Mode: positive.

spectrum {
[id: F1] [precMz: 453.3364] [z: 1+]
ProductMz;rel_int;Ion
69.070;5;C5H9+
81.070;7;C6H9+
83.086;5;C6H11+
95.086;9;C7H11+
107.086;5;C8H11+
109.101;7;C8H13+
121.101;7;C9H13+
123.117;7;C9H15+
135.080;4;C9H11O+
187.112;10;C13H15O+
325.254;11;C23H33O+ (loss of C7H12O2)
340.277;72;C24H36O+•
369.317;8;
393.317;6;
407.332;7;C29H43O+ (loss of CH2O2)
411.328;19;C28H43O2+ (loss of C2H2O)
435.327;19;C30H43O2+ (loss of H2O)
453.337;100;precursor
}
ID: Tentative composition C30H45O3+. tR 6.5 min.

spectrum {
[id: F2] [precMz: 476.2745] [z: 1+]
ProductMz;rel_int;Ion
57.070;4;C4H9+
69.070;2;C5H9+
71.086;4;C5H11+
81.070;3;C6H9+
85.101;2;C6H13+
93.070;3;
95.085;4;C7H11+
109.101;2;C8H13+
120.966;13;
164.008;3;C2H8NNaO4P+
176.992;3;C3H7NaO5P+
195.002;14;C3H9NaO6P+
313.274;31;C19H37O3+ (loss of C2H7NNaO4P)
335.258;3;
353.266;3;C19H38NaO4+ (loss of C2H6NO3P)
415.223;23;C19H37NaO6P+ (loss of C2H7NO)
433.233;100;C19H39NaO7P+ (loss of C2H5N)
476.273;19;precursor
}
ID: LPE 16:0, C21H44NO7P, [M+Na]+ (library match). tR 5.3 min.

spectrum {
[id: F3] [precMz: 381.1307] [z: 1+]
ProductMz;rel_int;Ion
57.070;12;C4H9+
71.086;11;C5H11+
83.086;1;
85.101;8;C6H13+
89.060;21;C4H9O2+
90.063;2;
95.086;1;
97.101;1;
107.070;1;
133.086;9;C6H13O3+
151.097;1;
177.112;3;
195.123;11;
196.126;2;
261.110;100;C13H18NaO4+ (loss of C7H4O2)
363.311;7;
364.314;3;
381.130;9;precursor
}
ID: Ion C20H22NaO6+, likely [M+Na]+ of C20H22O6; structure open. tR 5.6 min.
Ranked candidates for C20H22O6 [M+Na]+: 6-(2-hydroxybenzoyl)oxyhexyl 2-hydroxybenzoate, O=C(OCCCCCCOC(=O)c1ccccc1O)c1ccccc1O, p=0.41 | not listed, p=0.59

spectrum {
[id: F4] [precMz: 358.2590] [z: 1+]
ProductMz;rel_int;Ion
57.070;9;
67.055;2;
69.070;2;
71.086;9;
81.070;4;C6H9+
84.045;38;C4H6NO+
85.101;3;C6H13+
95.086;7;C7H11+
102.055;30;C4H8NO2+
109.101;3;C8H13+
111.117;2;C8H15+
123.117;2;C9H15+
130.050;92;C5H8NO3+
148.061;100;C5H10NO4+
211.206;4;C14H27O+ (loss of C5H9NO4)
317.177;1;
317.210;2;
335.189;3;
}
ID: [M+H]+ of C19H35NO5; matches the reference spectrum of CCCCCCCCCCCCCC(=O)NC(CCC(=O)O)C(=O)O. Chain, branch and double-bond positions are not determined. tR 5.3 min.

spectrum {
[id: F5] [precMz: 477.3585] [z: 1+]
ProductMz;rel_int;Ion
57.070;82;C4H9+
69.070;57;C5H9+
71.086;62;C5H11+
81.070;48;C6H9+
83.086;46;C6H11+
95.085;94;C7H11+
97.102;46;C7H13+
107.086;43;C8H11+
109.102;68;C8H13+
133.101;36;C10H13+
147.117;36;C11H15+
159.117;52;C12H15+
287.275;36;
367.334;40;
385.347;53;C27H45O+ (loss of C2H4O4)
413.343;100;C28H45O2+ (loss of CH2O2 + H2O)
431.351;47;C28H47O3+ (loss of CH2O2)
459.350;40;
}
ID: Tentative composition C29H49O5+. tR 6.6 min.

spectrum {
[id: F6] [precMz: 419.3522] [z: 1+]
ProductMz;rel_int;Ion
57.070;56;C4H9+
69.070;67;C5H9+
71.086;64;C5H11+
81.070;74;C6H9+
83.086;42;C6H11+
85.101;55;C6H13+
95.086;80;C7H11+
97.101;42;C7H13+
107.086;50;C8H11+
109.101;63;C8H13+
121.101;40;C9H13+
133.101;44;C10H13+
135.117;42;C10H15+
143.071;100;C7H11O3+
149.133;41;C11H17+
155.011;66;
291.268;72;C20H35O+ (loss of C7H12O2)
419.356;55;precursor
}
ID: Ion formula C27H47O3+; adduct and structure open. tR 6.5 min.

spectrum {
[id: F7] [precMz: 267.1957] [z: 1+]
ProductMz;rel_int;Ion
55.055;19;C4H7+
57.070;6;C4H9+
69.070;5;C5H9+ (loss of C11H18O3)
71.086;18;C5H11+ (loss of C11H16O3)
81.070;9;C6H9+ (loss of C10H18O3)
83.049;7;C5H7O+ (loss of C11H20O2)
83.086;20;C6H11+ (loss of C10H16O3)
93.070;6;C7H9+ (loss of C9H18O3)
95.049;12;C6H7O+ (loss of C10H20O2)
95.086;15;C7H11+ (loss of C9H16O3)
99.080;9;C6H11O+ (loss of C10H16O2)
111.044;12;C6H7O2+ (loss of C10H20O)
121.101;5;C9H13+ (loss of C7H14O3)
131.086;6;C10H11+ (loss of C6H16O3)
149.096;7;C10H13O+ (loss of C6H14O2)
167.107;91;C10H15O2+ (loss of C6H12O)
249.185;10;C16H25O2+ (loss of H2O)
267.195;100;precursor
}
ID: Ion formula C16H27O3+; adduct and structure open. tR 5.3 min.

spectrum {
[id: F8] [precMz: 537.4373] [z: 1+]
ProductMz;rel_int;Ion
57.070;48;C4H9+
68.980;4;
69.070;4;C5H9+
71.086;43;C5H11+
73.065;6;C4H9O+
74.097;4;
83.086;5;C6H11+
85.101;40;C6H13+
87.044;5;C4H7O2+
89.060;100;
93.070;4;
95.086;6;C7H11+
97.101;5;C7H13+
99.117;10;C7H15+
111.117;5;C8H15+
133.086;54;
159.974;4;
177.112;10;
}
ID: Ion formula C29H61O8+; adduct and structure open. tR 6.2 min.

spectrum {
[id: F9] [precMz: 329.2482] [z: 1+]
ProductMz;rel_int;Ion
81.070;14;C6H9+
91.054;7;C7H7+
93.070;13;C7H9+
95.086;13;C7H11+
107.086;8;C8H11+
109.101;10;C8H13+
119.086;9;C9H11+
121.101;12;C9H13+
131.086;9;C10H11+ (loss of C12H22O2)
133.101;11;C10H13+ (loss of C12H20O2)
135.117;8;C10H15+ (loss of C12H18O2)
147.117;11;C11H15+ (loss of C11H18O2)
159.116;8;C12H15+ (loss of C10H18O2)
161.133;11;C12H17+ (loss of C10H16O2)
173.132;7;C13H17+ (loss of C9H16O2)
175.148;8;C13H19+ (loss of C9H14O2)
311.238;11;C22H31O+ (loss of H2O)
329.248;100;precursor
}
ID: Ion formula C22H33O2+; adduct and structure open. tR 6.3 min.

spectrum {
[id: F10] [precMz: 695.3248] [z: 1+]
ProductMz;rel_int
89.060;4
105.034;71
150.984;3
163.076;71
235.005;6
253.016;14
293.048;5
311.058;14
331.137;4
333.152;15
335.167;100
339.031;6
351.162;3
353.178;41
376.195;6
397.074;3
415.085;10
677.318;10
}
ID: Unassigned. tR 5.4 min.

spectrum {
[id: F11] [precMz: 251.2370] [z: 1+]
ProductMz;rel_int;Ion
55.055;9;C4H7+ (loss of C13H24O)
57.034;27;C3H5O+ (loss of C14H26)
57.070;24;C4H9+ (loss of C13H22O)
67.055;31;C5H7+ (loss of C12H24O)
69.070;23;C5H9+ (loss of C12H22O)
71.086;24;C5H11+ (loss of C12H20O)
81.070;53;C6H9+ (loss of C11H22O)
83.086;16;C6H11+ (loss of C11H20O)
93.070;9;C7H9+ (loss of C10H22O)
95.086;90;C7H11+ (loss of C10H20O)
97.101;14;C7H13+ (loss of C10H18O)
109.101;39;C8H13+ (loss of C9H18O)
121.101;19;C9H13+ (loss of C8H18O)
135.117;11;C10H15+ (loss of C7H16O)
141.127;14;C9H17O+ (loss of C8H14)
151.148;9;C11H19+ (loss of C6H12O)
169.159;100;C11H21O+ (loss of C6H10)
251.237;80;precursor
}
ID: Ion formula C17H31O+; adduct and structure open. Class: Organooxygen compounds. tR 5.7 min.

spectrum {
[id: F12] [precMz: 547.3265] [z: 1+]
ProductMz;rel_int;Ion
73.065;2;
87.044;12;C4H7O2+
89.060;100;
107.071;3;
117.091;2;
131.071;4;C6H11O3+
133.086;51;
175.097;1;
177.112;11;
221.139;1;
}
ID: Formula C31H46O8 ([M+H]+), rings plus double bonds: 9. No structure assigned. tR 5.8 min.

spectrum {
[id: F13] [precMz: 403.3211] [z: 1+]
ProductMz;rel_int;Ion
57.070;21;C4H9+
69.070;19;C5H9+
71.086;20;C5H11+
81.070;33;C6H9+
83.086;18;C6H11+
95.086;36;C7H11+
97.101;13;C7H13+
107.086;38;C8H11+
109.101;21;C8H13+
121.101;54;C9H13+
135.117;100;C10H15+
149.132;28;C11H17+
163.148;21;C12H19+
177.164;20;C13H21+
207.138;15;C13H19O2+ (loss of C13H24O)
275.273;58;C20H35+ (loss of C6H8O3)
385.310;18;C26H41O2+ (loss of H2O)
403.322;40;precursor
}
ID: Ion formula C26H43O3+; adduct and structure open. tR 6.5 min.

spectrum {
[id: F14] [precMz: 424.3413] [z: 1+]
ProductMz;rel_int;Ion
55.055;4;
57.070;4;
60.081;15;C3H10N+
67.055;3;
69.070;10;C5H9+
71.086;3;
81.070;6;C6H9+
83.086;7;C6H11+
85.029;100;C4H5O2+
89.060;3;
95.086;5;C7H11+
97.101;3;
107.086;2;
109.101;4;C8H13+
121.101;3;
144.102;5;C7H14NO2+
265.254;3;
424.343;57;precursor
}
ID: Ion formula C25H46NO4+; adduct and structure open. tR 5.4 min.

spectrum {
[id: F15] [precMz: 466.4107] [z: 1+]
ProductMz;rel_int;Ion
57.070;71;C4H9+
69.070;6;C5H9+
71.086;90;C5H11+
73.029;20;C3H5O2+
85.101;53;C6H13+
87.044;9;C4H7O2+
89.060;100;
99.117;6;C7H15+
103.039;10;C4H7O3+
103.075;6;C5H11O2+
113.133;5;C8H17+
133.086;65;
151.097;5;C6H15O4+
177.113;11;
239.149;40;C10H23O6+
294.315;5;
421.354;10;C23H49O6+ (loss of C2H7N)
449.386;24;C25H53O6+ (loss of NH3)
}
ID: Ion C25H56NO6+, likely [M+NH4]+ of C25H52O6; structure open. tR 6.2 min.
Ranked candidates for C25H52O6 [M+NH4]+: CCCCCCCCCCCCCCCOCCOCCOCCOCCOCCO, p=0.30 | not listed, p=0.70

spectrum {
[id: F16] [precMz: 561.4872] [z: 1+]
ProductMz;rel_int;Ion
57.070;8;C4H9+
67.055;32;C5H7+
69.070;19;C5H9+
81.070;46;C6H9+
83.086;17;C6H11+
93.070;9;C7H9+
95.086;45;C7H11+
97.101;14;C7H13+
107.086;8;C8H11+
109.101;27;C8H13+
121.101;11;C9H13+
123.117;11;C9H15+
135.117;10;C10H15+
293.247;8;C19H33O2+
307.263;9;C20H35O2+
419.388;8;C28H51O2+ (loss of C8H14O2)
543.478;10;C36H63O3+ (loss of H2O)
561.488;100;precursor
}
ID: Ion formula C36H65O4+; adduct and structure open. tR 5.4 min.

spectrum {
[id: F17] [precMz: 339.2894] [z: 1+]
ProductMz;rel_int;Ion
55.055;22;C4H7+
57.034;18;C3H5O+
57.070;18;C4H9+
67.055;20;C5H7+
69.070;46;C5H9+
71.086;10;C5H11+
81.070;29;C6H9+
83.086;37;C6H11+
93.070;13;C7H9+
95.086;34;C7H11+
97.101;24;C7H13+
107.086;11;C8H11+
109.101;15;C8H13+
111.117;8;C8H15+
121.101;21;C9H13+
135.117;17;C10H15+
149.133;8;C11H17+ (loss of C10H22O3)
339.290;100;precursor
}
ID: Ion formula C21H39O3+; adduct and structure open. Class: Glycerolipids. tR 5.3 min.

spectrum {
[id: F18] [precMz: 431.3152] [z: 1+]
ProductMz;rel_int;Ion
57.070;64;C4H9+
69.070;100;C5H9+
71.086;61;C5H11+
81.070;48;C6H9+
83.086;46;C6H11+
85.101;52;C6H13+
95.086;64;C7H11+
97.101;54;C7H13+
107.086;55;C8H11+
109.101;43;C8H13+
121.065;44;C8H9O+
133.101;48;C10H13+
135.117;45;C10H15+
161.133;50;C12H17+
301.290;77;C22H37+ (loss of C5H6O4)
385.308;52;
413.305;59;C27H41O3+ (loss of H2O)
431.314;93;precursor
}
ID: Ion formula C27H43O4+; adduct and structure open. tR 6.1 min.

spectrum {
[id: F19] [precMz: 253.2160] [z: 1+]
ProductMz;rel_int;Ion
57.070;83;C4H9+ (loss of C12H20O2)
67.055;47;C5H7+ (loss of C11H22O2)
69.070;81;C5H9+ (loss of C11H20O2)
71.049;48;C4H7O+ (loss of C12H22O)
71.086;49;C5H11+ (loss of C11H18O2)
81.070;95;C6H9+ (loss of C10H20O2)
83.086;54;C6H11+ (loss of C10H18O2)
85.065;68;C5H9O+ (loss of C11H20O)
95.086;100;C7H11+ (loss of C9H18O2)
97.101;49;C7H13+ (loss of C9H16O2)
99.081;41;C6H11O+ (loss of C10H18O)
109.101;53;C8H13+ (loss of C8H16O2)
121.101;38;C9H13+ (loss of C7H16O2)
123.117;29;C9H15+ (loss of C7H14O2)
133.101;30;C10H13+ (loss of C6H16O2)
135.117;31;C10H15+ (loss of C6H14O2)
217.195;33;C16H25+ (loss of 2 H2O)
253.217;37;precursor
}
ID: Level 3: related to FA 18:1, with -C2H6 (-30.0470 Da). 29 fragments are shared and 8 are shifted. So [M+H]+ of C16H28O2. The formula is firmer than the structure. tR 5.3 min.

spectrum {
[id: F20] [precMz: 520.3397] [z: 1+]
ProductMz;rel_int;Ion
60.081;3;
86.097;15;C5H12N+
104.107;53;C5H14NO+
125.000;6;C2H6O4P+
184.073;100;C5H15NO4P+
502.329;3;
520.340;8;precursor
}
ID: Lipid: LPC 18:2 (C26H50NO7P, [M+H]+). The chain is known only by its carbons and double bonds. tR 5.2 min.

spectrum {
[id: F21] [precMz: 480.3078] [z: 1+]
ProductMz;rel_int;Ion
55.055;4;C4H7+
57.034;4;
57.071;5;C4H9+
67.055;6;C5H7+
69.070;12;C5H9+
71.086;3;
81.070;10;C6H9+
83.086;12;C6H11+
93.070;3;
95.086;12;C7H11+
97.101;9;C7H13+
104.107;7;
109.101;8;C8H13+
111.117;3;
121.101;7;C9H13+
135.117;6;C10H15+
308.294;3;
339.290;100;C21H39O3+ (loss of C2H8NO4P)
}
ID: [M+H]+ of LPE 18:1, C23H46NO7P (rule-based lipid annotation). tR 5.3 min.

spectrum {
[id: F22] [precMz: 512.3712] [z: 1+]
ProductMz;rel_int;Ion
57.071;1;
60.081;3;
69.070;1;
83.086;2;
86.097;11;C5H12N+
89.060;2;
97.101;1;
104.107;100;C5H14NO+
125.000;6;C2H6O4P+
181.026;2;
184.073;17;C5H15NO4P+
512.373;15;precursor
}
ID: Ion formula C25H55NO7P+; adduct and structure open. tR 5.4 min.

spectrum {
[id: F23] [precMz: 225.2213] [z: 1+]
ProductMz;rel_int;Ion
55.055;10;C4H7+ (loss of C11H22O)
57.070;62;C4H9+ (loss of C11H20O)
67.055;18;C5H7+ (loss of C10H22O)
69.070;40;C5H9+ (loss of C10H20O)
71.050;25;C4H7O+ (loss of C11H22)
71.086;100;C5H11+ (loss of C10H18O)
81.070;43;C6H9+ (loss of C9H20O)
83.086;25;C6H11+ (loss of C9H18O)
85.065;55;C5H9O+ (loss of C10H20)
95.086;46;C7H11+ (loss of C8H18O)
97.101;16;C7H13+ (loss of C8H16O)
99.081;84;C6H11O+ (loss of C9H18)
109.101;31;C8H13+ (loss of C7H16O)
113.096;14;C7H13O+ (loss of C8H16)
123.117;26;C9H15+ (loss of C6H14O)
137.133;19;C10H17+ (loss of C5H12O)
207.210;13;C15H27+ (loss of H2O)
225.222;20;precursor
}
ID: Ion formula C15H29O+; adduct and structure open. tR 5.3 min.

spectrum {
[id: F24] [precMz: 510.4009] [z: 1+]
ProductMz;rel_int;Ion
57.070;39;C4H9+
59.050;5;C3H7O+
69.070;7;C5H9+
71.086;38;C5H11+
73.029;33;C3H5O2+
73.065;7;C4H9O+
83.086;6;C6H11+
85.101;31;C6H13+
89.060;100;C4H9O2+
103.039;8;C4H7O3+
103.132;5;
104.107;24;
133.086;66;C6H13O3+
177.112;18;C8H17O4+
183.211;5;C13H27+
283.175;28;C12H27O7+
372.366;5;
465.379;6;C25H53O7+ (loss of CH3NO)
}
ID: Ion formula C26H56NO8+; adduct and structure open. tR 6.4 min.

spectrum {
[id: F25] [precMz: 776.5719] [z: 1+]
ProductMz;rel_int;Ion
55.055;2;
57.070;41;C4H9+
69.070;4;
71.086;38;C5H11+
73.065;10;C4H9O+
85.101;26;C6H13+
87.044;14;C4H7O2+
89.060;100;C4H9O2+
97.101;4;C7H13+
99.117;7;C7H15+
111.117;5;C8H15+
117.091;10;C6H13O2+
131.070;3;
133.086;55;C6H13O3+
175.096;2;
177.112;18;C8H17O4+
221.139;3;
257.249;2;
}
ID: Ion C38H82NO14+, likely [M+NH4]+ of C38H78O14; structure open. tR 5.6 min.
Ranked candidates for C38H78O14 [M+NH4]+: CCCCCCCCCCCCOCCOCCOCCOCCOCCOCCOCCOCCOCCOCCOCCOCCOCCO, p=0.47 | not listed, p=0.53

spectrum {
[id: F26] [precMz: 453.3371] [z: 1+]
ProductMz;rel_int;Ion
57.071;9;C4H9+
71.086;8;C5H11+
89.060;21;
95.086;7;C7H11+
125.060;7;C7H9O2+
133.086;11;
133.101;7;C10H13+
163.112;20;C11H15O+
175.112;13;C12H15O+
187.148;8;C14H19+
189.164;7;C14H21+
205.159;84;C14H21O+
215.143;21;C15H19O+
229.159;57;C16H21O+
233.154;57;C15H21O2+
247.169;17;C16H23O2+
435.326;26;C30H43O2+ (loss of H2O)
453.337;100;precursor
}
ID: Ion formula C30H45O3+; adduct and structure open. tR 6.2 min.

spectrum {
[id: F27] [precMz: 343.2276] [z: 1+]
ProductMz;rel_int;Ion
67.055;41;
81.070;71;C6H9+
93.070;11;C7H9+
95.086;100;C7H11+
107.086;11;C8H11+
109.101;71;C8H13+
121.101;14;C9H13+
123.117;28;C9H15+
133.065;15;C9H9O+
135.117;11;C10H15+
147.081;17;C10H11O+ (loss of C12H20O2)
151.039;90;C8H7O3+ (loss of C14H24)
161.060;11;C10H9O2+ (loss of C12H22O)
179.071;10;C10H11O3+ (loss of C12H20)
191.071;24;C11H11O3+ (loss of C11H20)
307.206;12;C22H27O+ (loss of 2 H2O)
325.217;58;C22H29O2+ (loss of H2O)
343.227;56;precursor
}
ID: Level 3: C22H30O3 | [M+H]+ | 2-Hydroxy-6-[(8Z,11Z)-8,11,14-pentadecatrien-1-yl]benzoic acid or isomer | c1ccc(O)c(C(=O)O)c1CCCCCCCC=CCC=CCC=C Branching and double-bond position are not determined by this spectrum. tR 6.4 min.

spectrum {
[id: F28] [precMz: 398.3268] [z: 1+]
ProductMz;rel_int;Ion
57.034;2;
57.070;2;
60.081;12;C3H10N+
67.055;2;
69.070;2;
81.070;3;
83.086;4;
85.029;100;C4H5O2+
93.070;2;
95.086;3;
97.101;2;
105.033;2;
109.101;4;C8H13+
125.097;2;
135.117;2;
144.102;3;
339.254;5;C20H35O4+ (loss of C3H9N)
398.327;47;precursor
}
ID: CAR 16:1, C23H43NO4, [M+H]+; acylcarnitine by its class-specific fragments. The chain is known only by its carbons and double bonds. tR 5.3 min.

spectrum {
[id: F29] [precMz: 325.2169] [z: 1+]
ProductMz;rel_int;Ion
67.055;13;C5H7+
81.070;18;C6H9+
91.054;13;C7H7+
93.070;23;C7H9+
95.086;15;C7H11+
105.070;15;C8H9+
107.049;13;C7H7O+
107.086;17;C8H11+
119.086;12;C9H11+
121.065;13;C8H9O+
121.101;36;C9H13+
133.065;37;C9H9O+ (loss of C13H20O)
135.117;20;C10H15+ (loss of C12H14O2)
147.081;36;C10H11O+ (loss of C12H18O)
147.117;14;C11H15+ (loss of C11H14O2)
161.133;17;C12H17+ (loss of C10H12O2)
307.206;17;C22H27O+ (loss of H2O)
325.218;100;precursor
}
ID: Ion formula C22H29O2+; adduct and structure open. May be an in-source fragment of F27. tR 6.4 min.

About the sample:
Source: Homo sapiens
Instrument: Q Exactive
Sample: clinical group: Staphylococcus aureus device infection; treatment: bacteriophage therapy with antibiotics; material: saliva swab; method: C18 reverse phase, positive ESI, Q Exactive; extract: methanol-water (4:1)
Title: Bacteriophage
